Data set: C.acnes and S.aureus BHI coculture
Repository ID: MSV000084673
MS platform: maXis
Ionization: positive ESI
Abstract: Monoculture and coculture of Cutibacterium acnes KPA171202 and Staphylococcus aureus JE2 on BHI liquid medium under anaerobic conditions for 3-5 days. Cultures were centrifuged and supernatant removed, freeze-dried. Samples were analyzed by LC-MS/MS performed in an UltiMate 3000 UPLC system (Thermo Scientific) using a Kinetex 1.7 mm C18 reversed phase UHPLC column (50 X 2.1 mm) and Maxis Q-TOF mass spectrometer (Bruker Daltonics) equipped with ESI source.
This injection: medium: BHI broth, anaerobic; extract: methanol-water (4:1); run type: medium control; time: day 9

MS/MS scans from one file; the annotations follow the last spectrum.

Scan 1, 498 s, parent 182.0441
106.065 = 0.021 | 108.044 = 0.667 C6H6NO+ (C2H2O3 lost) | 109.030 = 0.026 | 109.045 = 0.036 | 118.030 = 0.025 | 126.055 = 0.069 C6H8NO2+ (C2O2 lost) | 136.038 = 0.588 C7H6NO2+ (CH2O2 lost) | 137.041 = 0.097 | 154.050 = 1.000 C7H8NO3+ (CO lost) | 155.053 = 0.198
Scan 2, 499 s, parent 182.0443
107.069 = 0.037 | 108.044 = 0.536 C6H6NO+ (C2H2O3 lost) | 109.047 = 0.059 | 126.053 = 0.054 | 136.039 = 0.636 C7H6NO2+ (CH2O2 lost) | 137.043 = 0.057 | 154.050 = 1.000 C7H8NO3+ (CO lost) | 155.052 = 0.086 | 182.044 = 0.037 C8H8NO4+ (precursor)
Scan 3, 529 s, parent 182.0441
108.043 = 0.678 C6H6NO+ (C2H2O3 lost) | 109.048 = 0.073 | 118.028 = 0.030 | 126.055 = 0.054 C6H8NO2+ (C2O2 lost) | 127.041 = 0.037 | 136.039 = 0.754 C7H6NO2+ (CH2O2 lost) | 137.042 = 0.041 | 154.049 = 1.000 C7H8NO3+ (CO lost) | 155.055 = 0.066 | 156.055 = 0.033 | 182.042 = 0.034 C8H8NO4+ (precursor)
Scan 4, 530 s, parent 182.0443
108.044 = 0.566 C6H6NO+ (C2H2O3 lost) | 109.047 = 0.047 | 118.031 = 0.022 | 126.053 = 0.076 | 136.039 = 0.667 C7H6NO2+ (CH2O2 lost) | 137.041 = 0.073 | 154.049 = 1.000 C7H8NO3+ (CO lost) | 155.052 = 0.078 | 182.043 = 0.035 C8H8NO4+ (precursor)
Scan 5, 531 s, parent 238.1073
103.052 = 0.068 | 104.057 = 0.049 | 117.057 = 0.061 | 118.064 = 0.120 C8H8N+ | 119.073 = 0.156 C8H9N+• | 120.082 = 0.114 | 129.069 = 0.044 C10H9+ | 131.071 = 0.056 | 146.096 = 1.000 C10H12N+ (C2H4O4 lost) | 147.097 = 0.188 | 180.108 = 0.058 | 192.102 = 0.267 C11H14NO2+ (CH2O2 lost) | 193.099 = 0.061 | 238.107 = 0.045 C12H16NO4+ (precursor)

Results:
1 (182.0441): Ion C8H8NO4+, likely [M+H]+ of C8H7NO4; structure open. Confidence 0.94.
2 (182.0443): Ion C8H8NO4+, likely [M+H]+ of C8H7NO4; structure open. Confidence 0.94.
3 (182.0441): Ion C8H8NO4+, likely [M+H]+ of C8H7NO4; structure open.
4 (182.0443): Ion C8H8NO4+, likely [M+H]+ of C8H7NO4; structure open.
5 (238.1073): Ion C12H16NO4+, likely [M+H]+ of C12H15NO4; structure open. Class: Carboxylic acids and derivatives. Confidence 0.98.
